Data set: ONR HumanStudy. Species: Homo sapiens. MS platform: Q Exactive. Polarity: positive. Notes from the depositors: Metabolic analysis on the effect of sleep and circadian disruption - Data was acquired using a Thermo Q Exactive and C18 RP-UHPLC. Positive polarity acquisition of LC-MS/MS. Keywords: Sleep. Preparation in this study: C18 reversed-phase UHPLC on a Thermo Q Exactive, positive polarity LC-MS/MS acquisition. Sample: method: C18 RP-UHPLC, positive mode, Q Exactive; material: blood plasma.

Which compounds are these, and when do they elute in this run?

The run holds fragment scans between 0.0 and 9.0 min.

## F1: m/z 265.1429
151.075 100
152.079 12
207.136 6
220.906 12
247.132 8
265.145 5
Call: Neutral formula C15H20O4 ([M+H]+); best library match Gamma-CEHC, SMILES Cc1c(C)c(O)cc2c1OC(C)(CCC(=O)O)CC2. Elutes at 3.58 min.
Fragment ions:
- 151.075 = C9H11O2+
- 247.132 = C15H19O3+
- 265.145 = C15H21O4+ precursor

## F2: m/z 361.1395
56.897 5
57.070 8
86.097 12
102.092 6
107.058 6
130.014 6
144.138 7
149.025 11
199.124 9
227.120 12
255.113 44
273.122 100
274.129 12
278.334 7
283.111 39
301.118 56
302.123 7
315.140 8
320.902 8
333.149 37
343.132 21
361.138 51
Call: Ion C18H21N2O6+, likely [M+H]+ of C18H20N2O6; structure open. Confidence 0.94. Elutes at 2.27 min.
Fragment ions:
- 57.070 = C4H9+
- 86.097 = C5H12N+
- 102.092 = C5H12NO+
- 130.014 = C4H4NO4+
- 199.124 = C13H15N2+
- 255.113 = C15H15N2O2+
- 273.122 = C15H17N2O3+
- 301.118 = C16H17N2O4+
- 361.138 = C18H21N2O6+ precursor
Structure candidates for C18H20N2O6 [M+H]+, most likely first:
- CC1=C(CCC(=O)O)C(=Cc2[nH]c(C=O)c(C)c2CCC(=O)O)NC1=O (in silico): 0.09
- Cc1c(-c2[nH]c(C=O)c(CCC(=O)O)c2C)[nH]c(C=O)c1CCC(=O)O (in silico): 0.03
- Cc1c(C=O)[nH]c(-c2[nH]c(C=O)c(C)c2CCC(=O)O)c1CCC(=O)O (in silico): 0.03
- none of these: 0.85

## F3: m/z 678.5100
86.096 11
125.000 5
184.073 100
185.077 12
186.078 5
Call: Fragments are those of a phosphatidylcholine. Mass fits PC 28:0, C36H72NO8P, as [M+H]+. Elutes at 5.40 min.
Fragment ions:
- 86.096 = C5H12N+
- 125.000 = C2H6O4P+
- 184.073 = C5H15NO4P+

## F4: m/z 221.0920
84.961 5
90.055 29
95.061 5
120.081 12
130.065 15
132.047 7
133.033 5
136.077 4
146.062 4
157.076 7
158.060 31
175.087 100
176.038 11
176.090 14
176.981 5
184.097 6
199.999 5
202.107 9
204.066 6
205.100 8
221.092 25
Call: Ion C11H13N2O3+, likely [M+H]+ of C11H12N2O3; structure open. Confidence 0.94. Elutes at 0.50 min.
Fragment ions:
- 90.055 = C3H8NO2+
- 95.061 = C5H7N2+
- 120.081 = C8H10N+
- 130.065 = C9H8N+
- 157.076 = C10H9N2+
- 158.060 = C10H8NO+
- 175.087 = C10H11N2O+
- 204.066 = C11H10NO3+
- 221.092 = C11H13N2O3+ precursor
Structure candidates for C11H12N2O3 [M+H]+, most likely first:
- Oxindolylalanine, NC(CC1C(=O)Nc2ccccc21)C(=O)O: 0.52
- 2-(3-amino-2-oxo-3,4-dihydro-1H-quinolin-4-yl)acetic acid, NC1C(=O)Nc2ccccc2C1CC(=O)O: 0.04
- none of these: 0.44

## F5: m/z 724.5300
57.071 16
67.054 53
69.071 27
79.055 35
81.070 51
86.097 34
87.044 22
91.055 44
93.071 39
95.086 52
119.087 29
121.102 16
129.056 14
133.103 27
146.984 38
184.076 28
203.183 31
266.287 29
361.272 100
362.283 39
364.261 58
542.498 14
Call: The ion is C41H75NO7P+. Confidence 0.97. Elutes at 5.89 min.
Fragment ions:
- 57.071 = C4H9+
- 67.054 = C5H7+
- 69.071 = C5H9+
- 79.055 = C6H7+
- 81.070 = C6H9+
- 86.097 = C5H12N+
- 87.044 = C4H7O2+
- 91.055 = C7H7+
- 93.071 = C7H9+
- 95.086 = C7H11+
- 146.984 = C4H4O4P+
- 184.076 = C12H10NO+
- 361.272 = C23H37O3+
- 364.261 = C18H39NO4P+

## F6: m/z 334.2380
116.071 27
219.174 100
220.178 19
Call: Ion C20H32NO3+, likely [M+H]+ of C20H31NO3; structure open. Likely class: Carboxylic acids and derivatives. Confidence 1.00. Elutes at 3.56 min.
Fragment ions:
- 116.071 = C5H10NO2+
- 219.174 = C15H23O+
Structure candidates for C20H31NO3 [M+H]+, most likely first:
- CC(C)(C)c1cc(CN2CCCC2C(=O)O)cc(C(C)(C)C)c1O (in silico): 0.22
- none of these: 0.78

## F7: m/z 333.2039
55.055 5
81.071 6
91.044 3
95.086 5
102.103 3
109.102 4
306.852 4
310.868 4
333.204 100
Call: The ion is C18H30NaO4+. Another ion of the same compound would help confirm this. Confidence 0.97. Elutes at 4.65 min.
Fragment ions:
- 55.055 = C4H7+
- 81.071 = C6H9+
- 95.086 = C7H11+
- 109.102 = C8H13+
- 333.204 = C18H30NaO4+ precursor

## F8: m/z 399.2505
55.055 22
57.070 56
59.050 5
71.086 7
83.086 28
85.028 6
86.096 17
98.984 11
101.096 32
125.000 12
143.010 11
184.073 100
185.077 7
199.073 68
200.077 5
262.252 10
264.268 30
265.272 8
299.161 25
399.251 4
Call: Level 4: C19H32N6O2 | [M+Na]+. Elutes at 5.24 min.
Fragment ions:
- 55.055 = C4H7+
- 57.070 = C4H9+
- 59.050 = C3H7O+
- 71.086 = C5H11+
- 83.086 = C6H11+
- 85.028 = C4H5O2+
- 86.096 = C5H12N+
- 101.096 = C6H13O+
- 143.010 = C7H4NaO2+
- 184.073 = C10H11NNaO+
- 399.251 = C19H32N6NaO2+ precursor

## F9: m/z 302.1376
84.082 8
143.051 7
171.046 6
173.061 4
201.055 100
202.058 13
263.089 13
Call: The ion is C17H20NO4+. Likely class: Benzodioxoles. Confidence 1.00. Elutes at 3.71 min.
Fragment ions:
- 84.082 = C5H10N+
- 173.061 = C11H9O2+
- 201.055 = C12H9O3+

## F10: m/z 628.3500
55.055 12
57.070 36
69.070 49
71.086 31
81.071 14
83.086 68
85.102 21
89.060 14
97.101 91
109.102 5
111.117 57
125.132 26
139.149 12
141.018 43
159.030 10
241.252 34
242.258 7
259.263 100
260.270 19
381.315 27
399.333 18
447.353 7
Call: Ion C28H54NO14+, likely [M+NH4]+ of C28H50O14; structure open. Confidence 0.97. Elutes at 4.00 min.
Fragment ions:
- 55.055 = C4H7+
- 57.070 = C4H9+
- 69.070 = C5H9+
- 71.086 = C5H11+
- 81.071 = C6H9+
- 83.086 = C6H11+
- 85.102 = C6H13+
- 89.060 = C4H9O2+
- 97.101 = C7H13+
- 109.102 = C8H13+
- 111.117 = C8H15+
- 125.132 = C9H17+
- 141.018 = C6H5O4+
- 241.252 = C16H33O+
- 259.263 = C16H35O2+
- 381.315 = C27H41O+

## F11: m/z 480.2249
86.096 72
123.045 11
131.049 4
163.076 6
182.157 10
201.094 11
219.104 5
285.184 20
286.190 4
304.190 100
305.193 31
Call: Ion C24H34NO9+, likely [M+H]+ of C24H33NO9; structure open. Confidence 0.92. Elutes at 3.39 min.
Fragment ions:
- 86.096 = C5H12N+
- 131.049 = C9H7O+
- 163.076 = C10H11O2+
- 285.184 = C19H25O2+
- 304.190 = C18H26NO3+

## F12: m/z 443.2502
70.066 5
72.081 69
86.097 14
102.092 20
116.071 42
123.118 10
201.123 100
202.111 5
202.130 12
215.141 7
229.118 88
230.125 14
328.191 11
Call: Ion C20H35N4O7+, likely [M+H]+ of C20H34N4O7; structure open. Confidence 0.98. Elutes at 2.15 min.
Fragment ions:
- 70.066 = C4H8N+
- 72.081 = C4H10N+
- 86.097 = C5H12N+
- 102.092 = C5H12NO+
- 116.071 = C5H10NO2+
- 201.123 = C9H17N2O3+
- 229.118 = C10H17N2O4+
- 328.191 = C18H24N4O2+•
Structure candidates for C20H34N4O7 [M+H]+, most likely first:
- CC(C)CC(NC(=O)C(N)CC(=O)O)C(=O)NC(C(=O)N1CCCC1C(=O)O)C(C)C (in silico): 0.06
- CCC(C)C(NC(=O)C(N)CC(=O)O)C(=O)NC(C(=O)N1CCCC1C(=O)O)C(C)C (in silico): 0.04
- none of these: 0.90

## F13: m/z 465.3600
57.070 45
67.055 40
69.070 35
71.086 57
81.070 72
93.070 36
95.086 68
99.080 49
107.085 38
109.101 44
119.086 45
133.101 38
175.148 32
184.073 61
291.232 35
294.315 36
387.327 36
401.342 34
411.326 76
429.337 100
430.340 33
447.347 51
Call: Formula only (level 4): C28H48O5, [M+H]+. Elutes at 5.44 min.
Fragment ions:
- 57.070 = C4H9+
- 67.055 = C5H7+
- 69.070 = C5H9+
- 71.086 = C5H11+
- 81.070 = C6H9+
- 93.070 = C7H9+
- 95.086 = C7H11+
- 99.080 = C6H11O+
- 107.085 = C8H11+
- 109.101 = C8H13+
- 119.086 = C9H11+
- 133.101 = C10H13+
- 175.148 = C13H19+
- 184.073 = C9H12O4+•
- 291.232 = C19H31O2+
- 387.327 = C26H43O2+
- 401.342 = C27H45O2+
- 411.326 = C28H43O2+
- 429.337 = C28H45O3+
- 447.347 = C28H47O4+

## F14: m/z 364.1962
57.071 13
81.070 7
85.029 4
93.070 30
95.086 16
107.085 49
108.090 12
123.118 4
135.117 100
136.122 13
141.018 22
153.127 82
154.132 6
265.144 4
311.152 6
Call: Ion C16H30NO8+, likely [M+NH4]+ of C16H26O8; structure open. Likely class: Organooxygen compounds. Confidence 0.99. Elutes at 2.66 min.
Fragment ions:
- 57.071 = C4H9+
- 81.070 = C6H9+
- 85.029 = C4H5O2+
- 93.070 = C7H9+
- 95.086 = C7H11+
- 107.085 = C8H11+
- 123.118 = C9H15+
- 135.117 = C10H15+
- 141.018 = C6H5O4+
- 153.127 = C10H17O+
- 265.144 = C15H21O4+

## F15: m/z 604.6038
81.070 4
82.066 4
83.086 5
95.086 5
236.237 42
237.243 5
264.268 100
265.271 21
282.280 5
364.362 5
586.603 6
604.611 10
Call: Lipid: Cer 40:1;O2 (C40H79NO3, [M+H-H2O]+). Elutes at 6.54 min.
Fragment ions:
- 81.070 = C6H9+
- 82.066 = C5H8N+
- 83.086 = C6H11+
- 95.086 = C7H11+
- 236.237 = C16H30N+
- 264.268 = C18H34N+
- 282.280 = C18H36NO+

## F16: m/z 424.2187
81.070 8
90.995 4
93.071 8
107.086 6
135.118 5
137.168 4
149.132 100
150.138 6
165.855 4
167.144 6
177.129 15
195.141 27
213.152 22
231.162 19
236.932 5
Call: The ion is C18H34NO10+. Confidence 1.00. Elutes at 2.71 min.
Fragment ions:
- 81.070 = C6H9+
- 93.071 = C7H9+
- 107.086 = C8H11+
- 149.132 = C11H17+
- 213.152 = C15H19N+•
- 231.162 = C15H21NO+•

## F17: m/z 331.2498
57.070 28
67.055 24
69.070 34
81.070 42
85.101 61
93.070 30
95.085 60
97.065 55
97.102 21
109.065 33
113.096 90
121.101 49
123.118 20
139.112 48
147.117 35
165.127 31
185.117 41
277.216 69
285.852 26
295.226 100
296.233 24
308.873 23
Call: Ion C18H35O5+, likely [M+H]+ of C18H34O5; structure open. Confidence 0.95. Elutes at 4.40 min.
Fragment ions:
- 57.070 = C4H9+
- 67.055 = C5H7+
- 69.070 = C5H9+
- 81.070 = C6H9+
- 85.101 = C6H13+
- 93.070 = C7H9+
- 95.085 = C7H11+
- 97.065 = C6H9O+
- 97.102 = C7H13+
- 109.065 = C7H9O+
- 113.096 = C7H13O+
- 121.101 = C9H13+
- 139.112 = C9H15O+
- 147.117 = C11H15+
- 165.127 = C11H17O+
- 185.117 = C10H17O3+
- 277.216 = C18H29O2+
- 295.226 = C18H31O3+

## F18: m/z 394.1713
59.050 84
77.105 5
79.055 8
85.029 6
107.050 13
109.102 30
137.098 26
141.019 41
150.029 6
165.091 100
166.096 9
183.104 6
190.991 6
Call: Ion C16H28NO10+, likely [M+NH4]+ of C16H24O10; structure open. Confidence 0.98. Elutes at 1.48 min.
Fragment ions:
- 59.050 = C3H7O+
- 79.055 = C6H7+
- 85.029 = C4H5O2+
- 107.050 = C7H7O+
- 141.019 = C6H5O4+
- 165.091 = C10H13O2+

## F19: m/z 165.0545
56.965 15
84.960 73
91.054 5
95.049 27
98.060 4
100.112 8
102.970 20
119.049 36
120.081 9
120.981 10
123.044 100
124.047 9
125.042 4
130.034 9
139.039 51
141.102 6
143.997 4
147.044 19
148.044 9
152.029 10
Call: The ion is C9H9O3+. Confidence 1.00. Elutes at 0.37 min.
Fragment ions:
- 91.054 = C7H7+
- 95.049 = C6H7O+
- 119.049 = C8H7O+
- 123.044 = C7H7O2+
- 139.039 = C7H7O3+
- 147.044 = C9H7O2+

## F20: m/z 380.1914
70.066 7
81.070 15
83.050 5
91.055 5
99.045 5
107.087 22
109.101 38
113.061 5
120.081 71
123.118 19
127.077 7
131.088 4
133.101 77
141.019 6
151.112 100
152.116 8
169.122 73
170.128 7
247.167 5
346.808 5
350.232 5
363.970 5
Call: The ion is C16H30NO9+. Confidence 0.98. Elutes at 2.54 min.
Fragment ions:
- 81.070 = C6H9+
- 83.050 = C5H7O+
- 91.055 = C7H7+
- 99.045 = C5H7O2+
- 107.087 = C8H11+
- 109.101 = C8H13+
- 113.061 = C6H9O2+
- 133.101 = C10H13+
- 141.019 = C6H5O4+
- 151.112 = C10H15O+
- 169.122 = C10H17O2+

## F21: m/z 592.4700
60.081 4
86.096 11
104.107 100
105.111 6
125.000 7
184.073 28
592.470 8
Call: [M+H]+ of LPC O-24:1, C32H66NO6P. Confidence 0.95. Elutes at 5.40 min.
Fragment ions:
- 60.081 = C3H10N+
- 86.096 = C5H12N+
- 104.107 = C5H14NO+
- 125.000 = C2H6O4P+
- 184.073 = C5H15NO4P+
- 592.470 = C32H67NO6P+ precursor

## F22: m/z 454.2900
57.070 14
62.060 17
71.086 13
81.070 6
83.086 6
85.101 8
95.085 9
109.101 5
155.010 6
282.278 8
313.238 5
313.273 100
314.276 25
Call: [M+H]+ of LPE 16:0, C21H44NO7P; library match, given at the level the spectrum supports. Elutes at 5.06 min.
Fragment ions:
- 57.070 = C4H9+
- 62.060 = C2H8NO+
- 71.086 = C5H11+
- 81.070 = C6H9+
- 83.086 = C6H11+
- 85.101 = C6H13+
- 95.085 = C7H11+
- 109.101 = C8H13+
- 155.010 = C3H8O5P+
- 282.278 = C18H36NO+
- 313.273 = C19H37O3+

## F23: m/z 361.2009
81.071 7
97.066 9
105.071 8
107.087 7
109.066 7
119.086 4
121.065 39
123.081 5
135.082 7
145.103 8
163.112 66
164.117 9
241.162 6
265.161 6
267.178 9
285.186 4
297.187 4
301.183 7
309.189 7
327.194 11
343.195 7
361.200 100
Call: Tentative: Cortisone (C21H28O5, [M+H]+), CC12CCC(=O)C=C1CCC1C2C(=O)CC2(C)C1CCC2(O)C(=O)CO, or a close isomer. Elutes at 3.25 min.
Fragment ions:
- 81.071 = C6H9+
- 97.066 = C6H9O+
- 105.071 = C8H9+
- 107.087 = C8H11+
- 119.086 = C9H11+
- 121.065 = C8H9O+
- 123.081 = C8H11O+
- 163.112 = C11H15O+
- 285.186 = C19H25O2+
- 361.200 = C21H29O5+ precursor

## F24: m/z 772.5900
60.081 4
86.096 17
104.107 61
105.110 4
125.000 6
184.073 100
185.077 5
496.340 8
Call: Ion C43H83NO8P+, likely [M+H]+ of C43H82NO8P; structure open. Likely class: Glycerophospholipids. Confidence 0.95. Elutes at 5.10 min.
Fragment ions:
- 60.081 = C3H10N+
- 86.096 = C5H12N+
- 104.107 = C5H14NO+
- 125.000 = C2H6O4P+
- 184.073 = C5H15NO4P+
- 496.340 = C24H51NO7P+

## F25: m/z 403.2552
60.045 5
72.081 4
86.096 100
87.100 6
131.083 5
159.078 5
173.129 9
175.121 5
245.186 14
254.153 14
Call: Ion C18H35N4O6+, likely [M+H]+ of C18H34N4O6; structure open. Confidence 0.98. Elutes at 2.19 min.
Fragment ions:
- 60.045 = C2H6NO+
- 72.081 = C4H10N+
- 86.096 = C5H12N+
- 173.129 = C8H17N2O2+
- 245.186 = C12H25N2O3+
- 254.153 = C17H20NO+
